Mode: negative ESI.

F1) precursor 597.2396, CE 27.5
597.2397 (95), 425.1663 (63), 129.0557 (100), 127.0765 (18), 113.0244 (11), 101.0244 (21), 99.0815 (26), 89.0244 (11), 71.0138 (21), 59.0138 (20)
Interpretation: Ion C25H41O16-, likely [M-H]- of C25H42O16; structure open.
Annotated peaks: 597.2397 C25H41O16- precursor; 129.0557 C6H9O3-; 127.0765 C7H11O2-; 113.0244 C5H5O3-; 101.0244 C4H5O3-; 99.0815 C6H11O-; 89.0244 C3H5O3-; 71.0138 C3H3O2-; 59.0138 C2H3O2-

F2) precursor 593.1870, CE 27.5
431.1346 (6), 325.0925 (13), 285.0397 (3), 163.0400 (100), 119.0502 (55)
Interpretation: Ion C28H33O14-, likely [M-H]- of C28H34O14; structure open. Class: Organooxygen compounds.
Structure candidates for C28H34O14 [M-H]-, most likely first: 25% Shancigusin I, O=C(C=Cc1ccc(OC2OC(CO)C(O)C(O)C2O)cc1)OCc1ccc(OC2OC(CO)C(O)C(O)C2O)cc1; 75% something else
Annotated peaks: 163.0400 C9H7O3-; 119.0502 C8H7O-

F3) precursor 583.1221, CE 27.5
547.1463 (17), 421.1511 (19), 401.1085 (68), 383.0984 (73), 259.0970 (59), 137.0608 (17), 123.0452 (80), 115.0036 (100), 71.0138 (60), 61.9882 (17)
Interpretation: Composition C26H28ClO13-; not identified further.
Annotated peaks: 547.1463 C26H27O13-; 421.1511 C21H25O9-; 137.0608 C8H9O2-; 123.0452 C7H7O2-; 115.0036 C4H3O4-; 71.0138 C3H3O2-

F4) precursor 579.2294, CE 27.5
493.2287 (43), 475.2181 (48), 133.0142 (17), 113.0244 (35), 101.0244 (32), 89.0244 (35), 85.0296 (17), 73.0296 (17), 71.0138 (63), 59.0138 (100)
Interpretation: Ion C25H39O15-, likely [M-H]- of C25H40O15; structure open.
Annotated peaks: 133.0142 C4H5O5-; 113.0244 C5H5O3-; 101.0244 C4H5O3-; 89.0244 C3H5O3-; 85.0296 C4H5O2-; 73.0296 C3H5O2-; 71.0138 C3H3O2-; 59.0138 C2H3O2-

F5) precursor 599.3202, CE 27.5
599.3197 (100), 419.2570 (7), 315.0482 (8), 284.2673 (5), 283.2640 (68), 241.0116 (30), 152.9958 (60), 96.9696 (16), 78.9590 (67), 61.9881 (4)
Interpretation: [M-H]- of LPI 18:0, C27H53O12P (rule-based lipid annotation).
Annotated peaks: 599.3197 C27H52O12P- precursor; 419.2570 C21H40O6P-; 152.9958 C3H6O5P-; 96.9696 H2O4P-; 78.9590 O3P-

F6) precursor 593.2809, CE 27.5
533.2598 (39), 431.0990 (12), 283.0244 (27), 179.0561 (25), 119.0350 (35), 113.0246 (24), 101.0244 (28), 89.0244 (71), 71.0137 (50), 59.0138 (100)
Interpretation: Composition C27H45O14-; not identified further.
Annotated peaks: 179.0561 C6H11O6-; 119.0350 C4H7O4-; 113.0246 C5H5O3-; 101.0244 C4H5O3-; 89.0244 C3H5O3-; 71.0137 C3H3O2-; 59.0138 C2H3O2-

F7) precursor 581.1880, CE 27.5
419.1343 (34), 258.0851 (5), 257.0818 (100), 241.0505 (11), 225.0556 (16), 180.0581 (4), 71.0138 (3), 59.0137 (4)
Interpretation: Ion C27H33O14-, likely [M-H]- of C27H34O14; structure open.
Annotated peaks: 257.0818 C15H13O4-; 241.0505 C14H9O4-; 225.0556 C14H9O3-; 59.0137 C2H3O2-

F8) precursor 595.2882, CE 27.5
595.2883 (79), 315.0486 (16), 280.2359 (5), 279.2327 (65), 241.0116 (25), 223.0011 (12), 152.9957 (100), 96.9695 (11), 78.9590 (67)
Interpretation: LPI 18:2, C27H49O12P, [M-H]-; lysophosphatidylinositol by its class-specific fragments. The chain is known only by its carbons and double bonds.
Annotated peaks: 595.2883 C27H48O12P- precursor; 223.0011 C6H8O7P-; 152.9957 C3H6O5P-; 96.9695 H2O4P-; 78.9590 O3P-

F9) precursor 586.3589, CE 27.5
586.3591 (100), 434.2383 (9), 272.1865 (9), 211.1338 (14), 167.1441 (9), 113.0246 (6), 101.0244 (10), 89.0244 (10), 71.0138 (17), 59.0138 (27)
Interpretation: Ion C30H52NO10-, likely [M-H]- of C30H53NO10; structure open.
Annotated peaks: 586.3591 C30H52NO10- precursor; 211.1338 C12H19O3-; 167.1441 C11H19O-; 113.0246 C5H5O3-; 101.0244 C4H5O3-; 89.0244 C3H5O3-; 71.0138 C3H3O2-; 59.0138 C2H3O2-

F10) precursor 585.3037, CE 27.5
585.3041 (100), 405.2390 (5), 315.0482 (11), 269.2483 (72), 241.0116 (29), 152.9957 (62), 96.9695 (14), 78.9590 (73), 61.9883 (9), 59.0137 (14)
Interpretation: Fragments are those of a lysophosphatidylinositol. Mass fits LPI 17:0, C26H51O12P, as [M-H]-. The spectrum gives chain length, not branching or attachment site.
Annotated peaks: 585.3041 C26H50O12P- precursor; 152.9957 C3H6O5P-; 96.9695 H2O4P-; 78.9590 O3P-; 59.0137 C2H3O2-

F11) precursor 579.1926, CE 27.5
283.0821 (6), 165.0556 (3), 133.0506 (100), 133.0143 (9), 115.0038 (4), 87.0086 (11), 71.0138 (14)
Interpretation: Composition C24H35O16-; not identified further.
Annotated peaks: 133.0506 C5H9O4-; 133.0143 C4H5O5-; 115.0038 C4H3O4-; 87.0086 C3H3O3-; 71.0138 C3H3O2-

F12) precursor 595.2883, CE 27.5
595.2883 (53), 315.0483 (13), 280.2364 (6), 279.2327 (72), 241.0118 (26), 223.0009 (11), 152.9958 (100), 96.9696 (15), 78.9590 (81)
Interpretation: Fragments are those of a lysophosphatidylinositol. Mass fits LPI 18:2, C27H49O12P, as [M-H]-.
Annotated peaks: 595.2883 C27H48O12P- precursor; 241.0118 C6H10O8P-; 152.9958 C3H6O5P-; 96.9696 H2O4P-; 78.9590 O3P-

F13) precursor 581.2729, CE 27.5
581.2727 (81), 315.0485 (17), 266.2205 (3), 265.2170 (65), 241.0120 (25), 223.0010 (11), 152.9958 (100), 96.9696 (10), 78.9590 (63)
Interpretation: lysophosphatidylinositol; LPI 17:2; C26H47O12P; [M-H]-.
Annotated peaks: 581.2727 C26H46O12P- precursor; 241.0120 C6H10O8P-; 152.9958 C3H6O5P-; 96.9696 H2O4P-; 78.9590 O3P-

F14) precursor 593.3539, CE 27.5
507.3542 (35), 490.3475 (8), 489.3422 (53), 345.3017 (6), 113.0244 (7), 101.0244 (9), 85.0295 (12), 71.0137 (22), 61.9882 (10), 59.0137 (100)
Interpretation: Ion C29H53O12-, likely [M-H]- of C29H54O12; structure open.
Annotated peaks: 507.3542 C26H51O9-; 345.3017 C20H41O4-; 113.0244 C5H5O3-; 101.0244 C4H5O3-; 85.0295 C4H5O2-; 71.0137 C3H3O2-; 59.0137 C2H3O2-

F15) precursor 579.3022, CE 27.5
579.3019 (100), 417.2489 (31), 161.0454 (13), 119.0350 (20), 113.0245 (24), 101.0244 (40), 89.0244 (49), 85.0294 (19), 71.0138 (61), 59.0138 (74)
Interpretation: Ion C27H47O13-, likely [M-H]- of C27H48O13; structure open.
Annotated peaks: 579.3019 C27H47O13- precursor; 161.0454 C6H9O5-; 119.0350 C4H7O4-; 113.0245 C5H5O3-; 101.0244 C4H5O3-; 89.0244 C3H5O3-; 85.0294 C4H5O2-; 71.0138 C3H3O2-; 59.0138 C2H3O2-

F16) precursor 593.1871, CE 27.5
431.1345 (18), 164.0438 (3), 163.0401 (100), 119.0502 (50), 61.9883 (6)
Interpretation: Ion C28H33O14-, likely [M-H]- of C28H34O14; structure open. Class: Organooxygen compounds.
Structure candidates for C28H34O14 [M-H]-, most likely first: 25% Shancigusin I, O=C(C=Cc1ccc(OC2OC(CO)C(O)C(O)C2O)cc1)OCc1ccc(OC2OC(CO)C(O)C(O)C2O)cc1; 75% something else
Annotated peaks: 163.0401 C9H7O3-; 119.0502 C8H7O-

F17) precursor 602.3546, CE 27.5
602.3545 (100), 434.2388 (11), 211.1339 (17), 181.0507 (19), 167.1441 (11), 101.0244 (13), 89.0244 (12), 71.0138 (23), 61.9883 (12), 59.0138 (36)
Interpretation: Composition C30H52NO11-; not identified further.
Annotated peaks: 602.3545 C30H52NO11- precursor; 211.1339 C12H19O3-; 181.0507 C9H9O4-; 167.1441 C11H19O-; 101.0244 C4H5O3-; 89.0244 C3H5O3-; 71.0138 C3H3O2-; 59.0138 C2H3O2-

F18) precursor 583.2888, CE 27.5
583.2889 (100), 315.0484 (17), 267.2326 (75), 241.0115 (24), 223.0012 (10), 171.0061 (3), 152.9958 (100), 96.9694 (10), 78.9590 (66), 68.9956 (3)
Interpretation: Fragments are those of a lysophosphatidylinositol. Mass fits LPI 17:1, C26H49O12P, as [M-H]-.
Annotated peaks: 583.2889 C26H48O12P- precursor; 223.0012 C6H8O7P-; 152.9958 C3H6O5P-; 96.9694 H2O4P-; 78.9590 O3P-

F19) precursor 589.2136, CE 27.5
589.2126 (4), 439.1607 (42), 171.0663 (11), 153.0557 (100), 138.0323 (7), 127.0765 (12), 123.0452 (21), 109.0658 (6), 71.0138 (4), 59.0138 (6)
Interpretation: Ion C26H37O15-, likely [M-H]- of C26H38O15; structure open. Class: Organooxygen compounds.
Annotated peaks: 589.2126 C26H37O15- precursor; 171.0663 C8H11O4-; 153.0557 C8H9O3-; 127.0765 C7H11O2-; 123.0452 C7H7O2-; 109.0658 C7H9O-; 59.0138 C2H3O2-

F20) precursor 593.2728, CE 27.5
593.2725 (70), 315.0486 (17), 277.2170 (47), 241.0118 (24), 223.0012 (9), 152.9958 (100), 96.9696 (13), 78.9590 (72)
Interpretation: Level 3: LPI 18:3 | C27H47O12P | [M-H]-.
Annotated peaks: 593.2725 C27H46O12P- precursor; 241.0118 C6H10O8P-; 223.0012 C6H8O7P-; 152.9958 C3H6O5P-; 96.9696 H2O4P-; 78.9590 O3P-

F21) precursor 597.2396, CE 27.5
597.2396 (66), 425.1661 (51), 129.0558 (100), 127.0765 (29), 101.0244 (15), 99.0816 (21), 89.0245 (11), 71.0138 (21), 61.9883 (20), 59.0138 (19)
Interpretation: Composition C25H41O16-; not identified further.
Annotated peaks: 597.2396 C25H41O16- precursor; 129.0558 C6H9O3-; 127.0765 C7H11O2-; 101.0244 C4H5O3-; 99.0816 C6H11O-; 89.0245 C3H5O3-; 71.0138 C3H3O2-; 59.0138 C2H3O2-

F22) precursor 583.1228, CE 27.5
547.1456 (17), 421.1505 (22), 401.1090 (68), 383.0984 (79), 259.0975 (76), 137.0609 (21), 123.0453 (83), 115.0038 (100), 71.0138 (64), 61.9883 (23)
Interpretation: Composition C26H28ClO13-; not identified further.
Annotated peaks: 421.1505 C21H25O9-; 401.1090 C17H21O11-; 259.0975 C15H15O4-; 137.0609 C8H9O2-; 123.0453 C7H7O2-; 115.0038 C4H3O4-; 71.0138 C3H3O2-

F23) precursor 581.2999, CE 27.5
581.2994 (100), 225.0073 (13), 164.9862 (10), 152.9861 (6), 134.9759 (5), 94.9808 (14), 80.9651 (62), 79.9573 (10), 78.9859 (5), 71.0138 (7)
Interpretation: Ion C27H49O11S-, likely [M-H]- of C27H50O11S; structure open. Class: Glycerolipids.
Annotated peaks: 581.2994 C27H49O11S- precursor; 225.0073 C6H9O7S-; 164.9862 C4H5O5S-; 152.9861 C3H5O5S-; 134.9759 C3H3O4S-; 94.9808 CH3O3S-; 80.9651 HO3S-; 78.9859 CH3O2S-; 71.0138 C3H3O2-

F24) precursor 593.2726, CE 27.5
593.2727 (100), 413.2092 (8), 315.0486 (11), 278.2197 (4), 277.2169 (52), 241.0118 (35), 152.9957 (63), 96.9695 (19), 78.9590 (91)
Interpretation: [M-H]- of LPI 18:3, C27H47O12P (rule-based lipid annotation).
Annotated peaks: 593.2727 C27H46O12P- precursor; 241.0118 C6H10O8P-; 152.9957 C3H6O5P-; 96.9695 H2O4P-; 78.9590 O3P-

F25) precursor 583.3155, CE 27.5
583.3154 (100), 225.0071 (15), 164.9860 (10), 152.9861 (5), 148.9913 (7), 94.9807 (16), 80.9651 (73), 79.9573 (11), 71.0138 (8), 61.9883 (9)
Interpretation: Composition C27H51O11S-; not identified further. Class: Glycerolipids.
Annotated peaks: 583.3154 C27H51O11S- precursor; 164.9860 C4H5O5S-; 152.9861 C3H5O5S-; 148.9913 C4H5O4S-; 94.9807 CH3O3S-; 80.9651 HO3S-; 71.0138 C3H3O2-

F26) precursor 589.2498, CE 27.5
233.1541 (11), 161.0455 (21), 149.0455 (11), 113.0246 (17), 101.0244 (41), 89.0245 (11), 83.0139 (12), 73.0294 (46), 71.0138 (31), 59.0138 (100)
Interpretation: Composition C27H41O14-; not identified further.
Annotated peaks: 161.0455 C6H9O5-; 149.0455 C5H9O5-; 113.0246 C5H5O3-; 101.0244 C4H5O3-; 89.0245 C3H5O3-; 83.0139 C4H3O2-; 73.0294 C3H5O2-; 71.0138 C3H3O2-; 59.0138 C2H3O2-

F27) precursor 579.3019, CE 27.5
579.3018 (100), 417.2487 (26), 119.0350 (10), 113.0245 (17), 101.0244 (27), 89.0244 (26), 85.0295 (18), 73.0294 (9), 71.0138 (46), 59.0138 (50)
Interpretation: Ion C27H47O13-, likely [M-H]- of C27H48O13; structure open.
Annotated peaks: 579.3018 C27H47O13- precursor; 119.0350 C4H7O4-; 113.0245 C5H5O3-; 101.0244 C4H5O3-; 89.0244 C3H5O3-; 85.0295 C4H5O2-; 73.0294 C3H5O2-; 71.0138 C3H3O2-; 59.0138 C2H3O2-

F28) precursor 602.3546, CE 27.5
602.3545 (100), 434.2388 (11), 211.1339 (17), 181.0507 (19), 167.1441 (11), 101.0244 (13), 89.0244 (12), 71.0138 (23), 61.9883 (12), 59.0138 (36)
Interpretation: Composition C30H52NO11-; not identified further.
Annotated peaks: 602.3545 C30H52NO11- precursor; 211.1339 C12H19O3-; 181.0507 C9H9O4-; 167.1441 C11H19O-; 101.0244 C4H5O3-; 89.0244 C3H5O3-; 71.0138 C3H3O2-; 59.0138 C2H3O2-

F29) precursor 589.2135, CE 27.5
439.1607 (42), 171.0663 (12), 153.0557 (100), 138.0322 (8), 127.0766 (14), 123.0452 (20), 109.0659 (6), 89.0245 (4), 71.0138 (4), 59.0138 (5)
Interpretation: Ion C26H37O15-, likely [M-H]- of C26H38O15; structure open. Class: Organooxygen compounds.
Annotated peaks: 171.0663 C8H11O4-; 153.0557 C8H9O3-; 127.0766 C7H11O2-; 123.0452 C7H7O2-; 109.0659 C7H9O-; 89.0245 C3H5O3-; 59.0138 C2H3O2-

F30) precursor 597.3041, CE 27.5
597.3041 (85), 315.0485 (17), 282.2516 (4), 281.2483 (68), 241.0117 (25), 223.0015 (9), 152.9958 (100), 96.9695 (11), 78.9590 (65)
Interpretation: [M-H]- of LPI 18:1, C27H51O12P (rule-based lipid annotation).
Annotated peaks: 597.3041 C27H50O12P- precursor; 241.0117 C6H10O8P-; 223.0015 C6H8O7P-; 152.9958 C3H6O5P-; 96.9695 H2O4P-; 78.9590 O3P-

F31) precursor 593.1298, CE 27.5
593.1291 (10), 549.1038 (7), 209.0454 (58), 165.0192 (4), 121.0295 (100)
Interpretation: Ion C30H25O13-, likely [M-H]- of C30H26O13; structure open.
Structure candidates for C30H26O13 [M-H]-, most likely first: 29% O=C(O)c1ccc(C(=O)OCCOC(=O)c2ccc(C(=O)OCCOC(=O)c3ccc(C(=O)OCCO)cc3)cc2)cc1; 71% something else
Annotated peaks: 593.1291 C30H25O13- precursor; 209.0454 C10H9O5-; 165.0192 C8H5O4-; 121.0295 C7H5O2-

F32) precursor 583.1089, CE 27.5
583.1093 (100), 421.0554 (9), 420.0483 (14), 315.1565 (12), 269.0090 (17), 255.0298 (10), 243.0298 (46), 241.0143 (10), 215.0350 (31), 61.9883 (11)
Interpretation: Composition C28H23O14-; not identified further.
Annotated peaks: 583.1093 C28H23O14- precursor; 243.0298 C13H7O5-; 215.0350 C12H7O4-

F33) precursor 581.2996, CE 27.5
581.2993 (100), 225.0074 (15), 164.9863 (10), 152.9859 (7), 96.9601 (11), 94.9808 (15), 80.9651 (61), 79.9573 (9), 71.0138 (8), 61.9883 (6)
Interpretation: Composition C27H49O11S-; not identified further. Class: Glycerolipids.
Annotated peaks: 581.2993 C27H49O11S- precursor; 225.0074 C6H9O7S-; 164.9863 C4H5O5S-; 152.9859 C3H5O5S-; 96.9601 HO4S-; 94.9808 CH3O3S-; 80.9651 HO3S-; 71.0138 C3H3O2-

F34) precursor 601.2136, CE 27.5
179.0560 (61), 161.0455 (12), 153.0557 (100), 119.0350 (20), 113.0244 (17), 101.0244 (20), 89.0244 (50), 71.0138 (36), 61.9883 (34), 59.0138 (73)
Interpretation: Composition C27H37O15-; not identified further.
Annotated peaks: 179.0560 C6H11O6-; 161.0455 C6H9O5-; 153.0557 C8H9O3-; 119.0350 C4H7O4-; 113.0244 C5H5O3-; 101.0244 C4H5O3-; 89.0244 C3H5O3-; 71.0138 C3H3O2-; 59.0138 C2H3O2-

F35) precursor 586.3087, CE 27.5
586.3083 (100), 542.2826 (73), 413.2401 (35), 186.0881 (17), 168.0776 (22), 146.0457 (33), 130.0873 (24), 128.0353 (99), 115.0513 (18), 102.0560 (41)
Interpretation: Ion C26H44N5O10-, likely [M-H]- of C26H45N5O10; structure open. Class: Carboxylic acids and derivatives.
Annotated peaks: 586.3083 C26H44N5O10- precursor; 413.2401 C18H37O10-; 186.0881 C7H12N3O3-; 168.0776 C7H10N3O2-; 146.0457 C5H8NO4-; 130.0873 C6H12NO2-; 128.0353 C5H6NO3-; 115.0513 C4H7N2O2-; 102.0560 C4H8NO2-

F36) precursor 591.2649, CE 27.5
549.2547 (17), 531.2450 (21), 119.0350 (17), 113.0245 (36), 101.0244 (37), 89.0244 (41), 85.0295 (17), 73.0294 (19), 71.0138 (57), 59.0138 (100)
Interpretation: Composition C27H43O14-; not identified further.
Annotated peaks: 531.2450 C25H39O12-; 119.0350 C4H7O4-; 113.0245 C5H5O3-; 101.0244 C4H5O3-; 89.0244 C3H5O3-; 85.0295 C4H5O2-; 73.0294 C3H5O2-; 71.0138 C3H3O2-; 59.0138 C2H3O2-

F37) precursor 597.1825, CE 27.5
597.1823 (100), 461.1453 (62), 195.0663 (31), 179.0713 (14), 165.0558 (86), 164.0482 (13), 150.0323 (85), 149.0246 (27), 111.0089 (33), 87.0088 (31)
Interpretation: Composition C27H33O15-; not identified further.
Annotated peaks: 597.1823 C27H33O15- precursor; 461.1453 C23H25O10-; 195.0663 C10H11O4-; 179.0713 C10H11O3-; 165.0558 C9H9O3-; 164.0482 C9H8O3-•; 150.0323 C8H6O3-•; 149.0246 C8H5O3-; 111.0089 C5H3O3-; 87.0088 C3H3O3-

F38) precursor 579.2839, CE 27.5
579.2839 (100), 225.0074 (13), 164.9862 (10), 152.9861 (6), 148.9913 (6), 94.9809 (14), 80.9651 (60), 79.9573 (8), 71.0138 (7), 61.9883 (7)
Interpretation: Composition C27H47O11S-; not identified further. Class: Glycerolipids.
Annotated peaks: 579.2839 C27H47O11S- precursor; 225.0074 C6H9O7S-; 164.9862 C4H5O5S-; 152.9861 C3H5O5S-; 148.9913 C4H5O4S-; 94.9809 CH3O3S-; 80.9651 HO3S-; 71.0138 C3H3O2-

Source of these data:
Source given for the study: Bletilla striata
Instrument: Q Exactive
Data set: Reference metabolome of Bletilla striata, several tissues, redundant spectra removed
